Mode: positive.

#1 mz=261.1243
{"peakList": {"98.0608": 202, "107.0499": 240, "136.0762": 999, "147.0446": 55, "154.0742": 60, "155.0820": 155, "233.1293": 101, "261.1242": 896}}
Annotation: Level 2: cyclo(tyrosyl-prolyl) | C14H16N2O3 | [M+H]+ | O=C1C(Cc2ccc(O)cc2)N=C(O)C2CCCN12. Retention 365 s.
Assigned peaks: 98.0608 C5H8NO+; 107.0499 C7H7O+ hydroxybenzyl; 136.0762 C8H10NO+ tyrosine immonium; 147.0446 C9H7O2+; 155.0820 C7H11N2O2+ (*C1N=C(O)C2CCCN2C1=O); 233.1293 C13H17N2O2+ (loss of CO); 261.1242 C14H17N2O3+ (precursor)

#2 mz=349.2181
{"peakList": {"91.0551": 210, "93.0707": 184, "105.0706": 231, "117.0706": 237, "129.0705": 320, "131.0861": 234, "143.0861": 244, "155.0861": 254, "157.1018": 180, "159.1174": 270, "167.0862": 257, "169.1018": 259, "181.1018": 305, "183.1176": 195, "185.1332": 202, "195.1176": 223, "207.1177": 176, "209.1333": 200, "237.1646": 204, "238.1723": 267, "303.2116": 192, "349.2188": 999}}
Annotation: Composition C24H29O2+; not identified further. Retention 366 s.
Assigned peaks: 91.0551 C7H7+; 93.0707 C7H9+; 105.0706 C8H9+; 117.0706 C9H9+; 129.0705 C10H9+; 131.0861 C10H11+; 143.0861 C11H11+; 155.0861 C12H11+; 157.1018 C12H13+; 159.1174 C12H15+; 167.0862 C13H11+; 169.1018 C13H13+; 181.1018 C14H13+; 183.1176 C14H15+; 185.1332 C14H17+; 195.1176 C15H15+; 207.1177 C16H15+; 209.1333 C16H17+; 237.1646 C18H21+; 238.1723 C18H22+•; 303.2116 C23H27+ (loss of CH2O2); 349.2188 C24H29O2+ (precursor)

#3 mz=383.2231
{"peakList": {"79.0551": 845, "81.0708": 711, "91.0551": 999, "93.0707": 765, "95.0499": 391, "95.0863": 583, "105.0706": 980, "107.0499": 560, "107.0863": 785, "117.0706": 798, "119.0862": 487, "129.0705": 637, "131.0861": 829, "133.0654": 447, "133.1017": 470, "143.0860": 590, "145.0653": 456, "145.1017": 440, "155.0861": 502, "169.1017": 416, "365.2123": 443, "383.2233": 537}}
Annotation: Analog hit: Bufarenogin | CC12CCC(O)CC1CCC1C2C(=O)C(O)C2(C)C(c3ccc(=O)oc3)CCC12O | [M+H]+ | delta -34.0055 | -H2O2. Ion C24H31O4+, neutral C24H30O4. The scaffold is a hypothesis. Retention 354 s.
Assigned peaks: 79.0551 C6H7+; 81.0708 C6H9+; 91.0551 C7H7+; 93.0707 C7H9+; 95.0499 C6H7O+; 95.0863 C7H11+; 105.0706 C8H9+; 107.0499 C7H7O+; 107.0863 C8H11+; 117.0706 C9H9+; 119.0862 C9H11+; 129.0705 C10H9+; 131.0861 C10H11+; 133.0654 C9H9O+; 133.1017 C10H13+; 143.0860 C11H11+; 145.0653 C10H9O+; 145.1017 C11H13+; 155.0861 C12H11+; 169.1017 C13H13+; 365.2123 C24H29O3+ (loss of H2O); 383.2233 C24H31O4+ (precursor)

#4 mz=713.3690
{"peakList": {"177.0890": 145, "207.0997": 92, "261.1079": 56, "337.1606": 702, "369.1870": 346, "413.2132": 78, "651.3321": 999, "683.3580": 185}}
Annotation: Unknown. Retention 373 s.

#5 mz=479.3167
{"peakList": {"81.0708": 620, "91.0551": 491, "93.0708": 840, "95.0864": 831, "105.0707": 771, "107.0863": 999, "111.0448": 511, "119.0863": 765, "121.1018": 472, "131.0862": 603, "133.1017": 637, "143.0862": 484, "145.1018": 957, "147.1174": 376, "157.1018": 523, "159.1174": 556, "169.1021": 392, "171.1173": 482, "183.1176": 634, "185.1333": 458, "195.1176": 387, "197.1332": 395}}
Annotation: Best ion formula, uncertain: C31H43O4+. Retention 364 s.
Assigned peaks: 81.0708 C6H9+; 91.0551 C7H7+; 93.0708 C7H9+; 95.0864 C7H11+; 105.0707 C8H9+; 107.0863 C8H11+; 111.0448 C6H7O2+; 119.0863 C9H11+; 121.1018 C9H13+; 131.0862 C10H11+; 133.1017 C10H13+; 143.0862 C11H11+; 145.1018 C11H13+; 147.1174 C11H15+; 157.1018 C12H13+; 159.1174 C12H15+; 169.1021 C13H13+; 171.1173 C13H15+; 183.1176 C14H15+; 185.1333 C14H17+; 195.1176 C15H15+; 197.1332 C15H17+

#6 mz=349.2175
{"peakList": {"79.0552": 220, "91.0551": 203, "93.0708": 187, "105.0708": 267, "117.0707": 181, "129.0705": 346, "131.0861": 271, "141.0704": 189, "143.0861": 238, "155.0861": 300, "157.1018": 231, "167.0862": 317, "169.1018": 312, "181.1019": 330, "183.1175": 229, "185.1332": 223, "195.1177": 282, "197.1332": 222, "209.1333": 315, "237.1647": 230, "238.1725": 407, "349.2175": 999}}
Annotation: Composition C24H29O2+; not identified further. Retention 358 s.
Assigned peaks: 79.0552 C6H7+; 91.0551 C7H7+; 93.0708 C7H9+; 105.0708 C8H9+; 117.0707 C9H9+; 129.0705 C10H9+; 131.0861 C10H11+; 141.0704 C11H9+; 143.0861 C11H11+; 155.0861 C12H11+; 157.1018 C12H13+; 167.0862 C13H11+; 169.1018 C13H13+; 181.1019 C14H13+; 183.1175 C14H15+; 185.1332 C14H17+; 195.1177 C15H15+; 197.1332 C15H17+; 209.1333 C16H17+; 237.1647 C18H21+; 238.1725 C18H22+•; 349.2175 C24H29O2+ (precursor)

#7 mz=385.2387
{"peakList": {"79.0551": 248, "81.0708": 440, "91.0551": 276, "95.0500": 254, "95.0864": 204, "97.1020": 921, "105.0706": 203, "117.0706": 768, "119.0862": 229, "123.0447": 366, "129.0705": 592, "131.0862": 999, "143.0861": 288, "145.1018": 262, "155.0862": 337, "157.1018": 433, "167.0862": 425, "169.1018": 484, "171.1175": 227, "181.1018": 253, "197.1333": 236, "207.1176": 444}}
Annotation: Composition C24H33O4+; not identified further. Retention 370 s.
Assigned peaks: 79.0551 C6H7+; 81.0708 C6H9+; 91.0551 C7H7+; 95.0500 C6H7O+; 95.0864 C7H11+; 97.1020 C7H13+; 105.0706 C8H9+; 117.0706 C9H9+; 119.0862 C9H11+; 123.0447 C7H7O2+; 129.0705 C10H9+; 131.0862 C10H11+; 143.0861 C11H11+; 145.1018 C11H13+; 155.0862 C12H11+; 157.1018 C12H13+; 167.0862 C13H11+; 169.1018 C13H13+; 171.1175 C13H15+; 181.1018 C14H13+; 197.1333 C15H17+; 207.1176 C16H15+

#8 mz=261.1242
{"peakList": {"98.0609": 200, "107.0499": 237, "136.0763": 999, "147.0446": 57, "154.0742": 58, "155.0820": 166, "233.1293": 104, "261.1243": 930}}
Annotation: Tentative: cyclo(tyrosyl-prolyl) (C14H16N2O3, [M+H]+), N12CCCC1C(O)=NC(Cc1ccc(O)cc1)C2=O, or a close isomer. Retention 372 s.
Assigned peaks: 98.0609 C5H8NO+; 107.0499 C7H7O+; 136.0763 C8H10NO+; 147.0446 C9H7O2+; 155.0820 C7H11N2O2+; 233.1293 C13H17N2O2+ (loss of CO); 261.1243 C14H17N2O3+ (precursor)

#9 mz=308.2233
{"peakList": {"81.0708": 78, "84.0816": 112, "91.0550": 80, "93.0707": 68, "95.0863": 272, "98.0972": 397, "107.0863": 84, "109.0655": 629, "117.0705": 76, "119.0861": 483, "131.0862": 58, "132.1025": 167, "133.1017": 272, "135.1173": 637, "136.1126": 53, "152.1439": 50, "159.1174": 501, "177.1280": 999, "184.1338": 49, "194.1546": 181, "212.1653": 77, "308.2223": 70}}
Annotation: C18H30NO3+; most likely C18H29NO3 as [M+H]+. No structure assigned. Retention 360 s.
Assigned peaks: 81.0708 C6H9+; 84.0816 C5H10N+; 91.0550 C7H7+; 93.0707 C7H9+; 95.0863 C7H11+; 98.0972 C6H12N+; 107.0863 C8H11+; 109.0655 C7H9O+; 117.0705 C9H9+; 119.0861 C9H11+; 131.0862 C10H11+; 132.1025 C6H14NO2+; 133.1017 C10H13+; 135.1173 C10H15+; 136.1126 C9H14N+; 152.1439 C10H18N+; 159.1174 C12H15+; 177.1280 C12H17O+; 184.1338 C10H18NO2+; 194.1546 C12H20NO+; 212.1653 C12H22NO2+ (loss of C6H8O); 308.2223 C18H30NO3+ (precursor)

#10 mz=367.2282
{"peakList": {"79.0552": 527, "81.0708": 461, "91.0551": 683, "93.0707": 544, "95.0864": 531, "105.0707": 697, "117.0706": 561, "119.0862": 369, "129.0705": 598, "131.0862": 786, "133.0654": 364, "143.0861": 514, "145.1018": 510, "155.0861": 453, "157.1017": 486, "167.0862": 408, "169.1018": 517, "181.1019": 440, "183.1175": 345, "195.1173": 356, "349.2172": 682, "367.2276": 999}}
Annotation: Composition C24H31O3+; not identified further. Retention 372 s.
Assigned peaks: 79.0552 C6H7+; 81.0708 C6H9+; 91.0551 C7H7+; 93.0707 C7H9+; 95.0864 C7H11+; 105.0707 C8H9+; 117.0706 C9H9+; 119.0862 C9H11+; 129.0705 C10H9+; 131.0862 C10H11+; 133.0654 C9H9O+; 143.0861 C11H11+; 145.1018 C11H13+; 155.0861 C12H11+; 157.1017 C12H13+; 167.0862 C13H11+; 169.1018 C13H13+; 181.1019 C14H13+; 183.1175 C14H15+; 195.1173 C15H15+; 349.2172 C24H29O2+ (loss of H2O); 367.2276 C24H31O3+ (precursor)

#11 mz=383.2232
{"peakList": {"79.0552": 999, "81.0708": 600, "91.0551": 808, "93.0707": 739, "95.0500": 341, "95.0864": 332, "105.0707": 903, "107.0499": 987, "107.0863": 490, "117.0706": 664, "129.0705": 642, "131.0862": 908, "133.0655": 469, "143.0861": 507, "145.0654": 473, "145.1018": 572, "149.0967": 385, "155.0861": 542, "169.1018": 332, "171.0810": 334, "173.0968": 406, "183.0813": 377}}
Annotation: Level 3: related to the [M+H]+ ion of Bufarenogin, CC12CCC(O)CC1CCC1C2C(=O)C(O)C2(C)C(c3ccc(=O)oc3)CCC12O, with -H2O2 (-34.0055 Da). Ion C24H31O4+, neutral C24H30O4. The formula is firmer than the structure. Retention 375 s.
Assigned peaks: 79.0552 C6H7+; 81.0708 C6H9+; 91.0551 C7H7+; 93.0707 C7H9+; 95.0500 C6H7O+; 95.0864 C7H11+; 105.0707 C8H9+; 107.0499 C7H7O+; 107.0863 C8H11+; 117.0706 C9H9+; 129.0705 C10H9+; 131.0862 C10H11+; 133.0655 C9H9O+; 143.0861 C11H11+; 145.0654 C10H9O+; 145.1018 C11H13+; 149.0967 C10H13O+; 155.0861 C12H11+; 169.1018 C13H13+; 171.0810 C12H11O+; 173.0968 C12H13O+

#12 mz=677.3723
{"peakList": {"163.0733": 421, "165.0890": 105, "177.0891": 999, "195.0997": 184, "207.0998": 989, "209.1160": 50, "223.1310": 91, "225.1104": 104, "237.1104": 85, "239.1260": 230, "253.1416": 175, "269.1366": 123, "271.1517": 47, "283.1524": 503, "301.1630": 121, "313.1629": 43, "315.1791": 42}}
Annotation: Unassigned. Retention 373 s.

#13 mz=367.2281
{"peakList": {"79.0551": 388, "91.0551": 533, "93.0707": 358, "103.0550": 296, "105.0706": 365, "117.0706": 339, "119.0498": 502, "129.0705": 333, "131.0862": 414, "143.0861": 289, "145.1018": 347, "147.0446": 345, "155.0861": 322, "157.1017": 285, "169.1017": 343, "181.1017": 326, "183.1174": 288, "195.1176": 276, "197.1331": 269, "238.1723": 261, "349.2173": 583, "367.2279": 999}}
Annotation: Composition C24H31O3+; not identified further. Retention 357 s.
Assigned peaks: 79.0551 C6H7+; 91.0551 C7H7+; 93.0707 C7H9+; 103.0550 C8H7+; 105.0706 C8H9+; 117.0706 C9H9+; 119.0498 C8H7O+; 129.0705 C10H9+; 131.0862 C10H11+; 143.0861 C11H11+; 145.1018 C11H13+; 147.0446 C9H7O2+; 155.0861 C12H11+; 157.1017 C12H13+; 169.1017 C13H13+; 181.1017 C14H13+; 183.1174 C14H15+; 195.1176 C15H15+; 197.1331 C15H17+; 238.1723 C18H22+•; 349.2173 C24H29O2+ (loss of H2O); 367.2279 C24H31O3+ (precursor)

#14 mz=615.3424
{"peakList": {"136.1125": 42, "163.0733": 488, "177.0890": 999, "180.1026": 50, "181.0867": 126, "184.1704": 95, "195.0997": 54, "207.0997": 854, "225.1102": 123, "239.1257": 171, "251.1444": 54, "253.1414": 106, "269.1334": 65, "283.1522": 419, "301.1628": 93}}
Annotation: Not annotated. Retention 364 s.

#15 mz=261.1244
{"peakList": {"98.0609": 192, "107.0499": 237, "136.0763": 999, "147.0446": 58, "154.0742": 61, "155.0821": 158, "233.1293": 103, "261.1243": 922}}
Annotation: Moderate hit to cyclo(tyrosyl-prolyl), C1(Cc2ccc(O)cc2)N=C(O)C2CCCN2C1=O; C14H16N2O3 as [M+H]+. The formula is firmer than the structure. Retention 357 s.
Assigned peaks: 98.0609 C5H8NO+; 107.0499 C7H7O+; 136.0763 C8H10NO+; 147.0446 C9H7O2+; 155.0821 C7H11N2O2+; 233.1293 C13H17N2O2+ (loss of CO); 261.1243 C14H17N2O3+ (precursor)

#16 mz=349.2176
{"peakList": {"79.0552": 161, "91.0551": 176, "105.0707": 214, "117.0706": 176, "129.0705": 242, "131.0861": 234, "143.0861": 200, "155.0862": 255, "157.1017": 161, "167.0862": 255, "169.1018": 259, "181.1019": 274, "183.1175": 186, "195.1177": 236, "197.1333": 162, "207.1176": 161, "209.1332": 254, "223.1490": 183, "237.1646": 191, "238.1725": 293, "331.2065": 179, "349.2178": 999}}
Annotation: Composition C24H29O2+; not identified further. Retention 374 s.
Assigned peaks: 79.0552 C6H7+; 91.0551 C7H7+; 105.0707 C8H9+; 117.0706 C9H9+; 129.0705 C10H9+; 131.0861 C10H11+; 143.0861 C11H11+; 155.0862 C12H11+; 157.1017 C12H13+; 167.0862 C13H11+; 169.1018 C13H13+; 181.1019 C14H13+; 183.1175 C14H15+; 195.1177 C15H15+; 197.1333 C15H17+; 207.1176 C16H15+; 209.1332 C16H17+; 223.1490 C17H19+; 237.1646 C18H21+; 238.1725 C18H22+•; 331.2065 C24H27O+ (loss of H2O); 349.2178 C24H29O2+ (precursor)

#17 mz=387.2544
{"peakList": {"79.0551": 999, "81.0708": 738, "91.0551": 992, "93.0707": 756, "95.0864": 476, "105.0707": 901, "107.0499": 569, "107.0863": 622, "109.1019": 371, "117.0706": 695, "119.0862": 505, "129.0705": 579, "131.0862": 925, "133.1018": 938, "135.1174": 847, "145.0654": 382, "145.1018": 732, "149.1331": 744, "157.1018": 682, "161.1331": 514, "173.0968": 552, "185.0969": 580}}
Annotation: C24H35O4+; most likely C24H34O4 as [M+H]+. No structure assigned. Retention 375 s.
Assigned peaks: 79.0551 C6H7+; 81.0708 C6H9+; 91.0551 C7H7+; 93.0707 C7H9+; 95.0864 C7H11+; 105.0707 C8H9+; 107.0499 C7H7O+; 107.0863 C8H11+; 109.1019 C8H13+; 117.0706 C9H9+; 119.0862 C9H11+; 129.0705 C10H9+; 131.0862 C10H11+; 133.1018 C10H13+; 135.1174 C10H15+; 145.0654 C10H9O+; 145.1018 C11H13+; 149.1331 C11H17+; 157.1018 C12H13+; 161.1331 C12H17+; 173.0968 C12H13O+; 185.0969 C13H13O+

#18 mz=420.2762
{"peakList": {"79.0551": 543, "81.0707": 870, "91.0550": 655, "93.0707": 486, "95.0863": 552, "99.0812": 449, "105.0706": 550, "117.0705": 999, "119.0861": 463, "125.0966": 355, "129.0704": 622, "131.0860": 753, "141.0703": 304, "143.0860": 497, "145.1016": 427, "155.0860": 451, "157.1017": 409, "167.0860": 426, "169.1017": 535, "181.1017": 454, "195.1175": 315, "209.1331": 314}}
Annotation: Composition C24H38NO5+; not identified further. Retention 366 s.
Assigned peaks: 79.0551 C6H7+; 81.0707 C6H9+; 91.0550 C7H7+; 93.0707 C7H9+; 95.0863 C7H11+; 99.0812 C6H11O+; 105.0706 C8H9+; 117.0705 C9H9+; 119.0861 C9H11+; 125.0966 C8H13O+; 129.0704 C10H9+; 131.0860 C10H11+; 141.0703 C11H9+; 143.0860 C11H11+; 145.1016 C11H13+; 155.0860 C12H11+; 157.1017 C12H13+; 167.0860 C13H11+; 169.1017 C13H13+; 181.1017 C14H13+; 195.1175 C15H15+; 209.1331 C16H17+

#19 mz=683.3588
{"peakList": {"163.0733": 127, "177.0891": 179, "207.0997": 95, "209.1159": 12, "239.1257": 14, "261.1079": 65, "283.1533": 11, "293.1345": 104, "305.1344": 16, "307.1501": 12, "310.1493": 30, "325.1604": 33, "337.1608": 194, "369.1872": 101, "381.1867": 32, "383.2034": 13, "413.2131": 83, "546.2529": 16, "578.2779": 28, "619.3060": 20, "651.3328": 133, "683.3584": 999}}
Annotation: Unknown. Retention 368 s.

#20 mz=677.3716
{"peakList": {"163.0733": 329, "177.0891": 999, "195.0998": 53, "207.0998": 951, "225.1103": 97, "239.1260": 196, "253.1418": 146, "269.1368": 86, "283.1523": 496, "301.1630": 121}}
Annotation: No confident match or formula. Retention 353 s.

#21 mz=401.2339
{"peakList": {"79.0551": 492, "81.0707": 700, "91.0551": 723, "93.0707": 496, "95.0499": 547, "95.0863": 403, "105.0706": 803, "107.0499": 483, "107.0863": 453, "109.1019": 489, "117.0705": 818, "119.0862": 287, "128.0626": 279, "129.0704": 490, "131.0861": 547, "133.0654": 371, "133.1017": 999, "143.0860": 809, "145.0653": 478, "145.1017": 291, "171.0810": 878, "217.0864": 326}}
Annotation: C24H33O5+; most likely C24H32O5 as [M+H]+. No structure assigned. Retention 356 s.
Assigned peaks: 79.0551 C6H7+; 81.0707 C6H9+; 91.0551 C7H7+; 93.0707 C7H9+; 95.0499 C6H7O+; 95.0863 C7H11+; 105.0706 C8H9+; 107.0499 C7H7O+; 107.0863 C8H11+; 109.1019 C8H13+; 117.0705 C9H9+; 119.0862 C9H11+; 128.0626 C10H8+•; 129.0704 C10H9+; 131.0861 C10H11+; 133.0654 C9H9O+; 133.1017 C10H13+; 143.0860 C11H11+; 145.0653 C10H9O+; 145.1017 C11H13+; 171.0810 C12H11O+; 217.0864 C13H13O3+

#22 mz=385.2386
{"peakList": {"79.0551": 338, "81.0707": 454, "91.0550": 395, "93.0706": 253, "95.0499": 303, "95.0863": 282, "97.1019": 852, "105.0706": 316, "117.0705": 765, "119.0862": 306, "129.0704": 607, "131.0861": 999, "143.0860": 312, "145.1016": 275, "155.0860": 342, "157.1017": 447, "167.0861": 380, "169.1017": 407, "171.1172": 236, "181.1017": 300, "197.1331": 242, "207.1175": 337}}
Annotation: Composition C24H33O4+; not identified further. Retention 361 s.
Assigned peaks: 79.0551 C6H7+; 81.0707 C6H9+; 91.0550 C7H7+; 93.0706 C7H9+; 95.0499 C6H7O+; 95.0863 C7H11+; 97.1019 C7H13+; 105.0706 C8H9+; 117.0705 C9H9+; 119.0862 C9H11+; 129.0704 C10H9+; 131.0861 C10H11+; 143.0860 C11H11+; 145.1016 C11H13+; 155.0860 C12H11+; 157.1017 C12H13+; 167.0861 C13H11+; 169.1017 C13H13+; 171.1172 C13H15+; 181.1017 C14H13+; 197.1331 C15H17+; 207.1175 C16H15+

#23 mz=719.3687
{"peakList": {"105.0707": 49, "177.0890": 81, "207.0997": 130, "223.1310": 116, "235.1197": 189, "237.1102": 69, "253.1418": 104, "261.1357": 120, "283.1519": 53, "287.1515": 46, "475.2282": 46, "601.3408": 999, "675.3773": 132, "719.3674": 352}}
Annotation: No confident match or formula. Retention 355 s.

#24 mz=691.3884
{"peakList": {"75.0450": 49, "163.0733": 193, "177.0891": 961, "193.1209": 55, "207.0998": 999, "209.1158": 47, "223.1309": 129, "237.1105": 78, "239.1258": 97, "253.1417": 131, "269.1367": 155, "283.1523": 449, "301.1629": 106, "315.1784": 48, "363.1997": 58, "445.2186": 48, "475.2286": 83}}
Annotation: Unassigned. Retention 361 s.

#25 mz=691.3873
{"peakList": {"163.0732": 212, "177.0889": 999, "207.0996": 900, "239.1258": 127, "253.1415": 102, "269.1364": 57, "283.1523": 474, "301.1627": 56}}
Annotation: Unassigned. Retention 373 s.

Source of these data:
Listed for the study as a whole: Epicoccum, Bacillus
Acquired on: Q Exactive
Preparation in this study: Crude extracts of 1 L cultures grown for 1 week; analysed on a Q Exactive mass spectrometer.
Material: crude extract of culture
Time: 1 week
Data set: Florida Citrus Strains crude extracts - 02212020
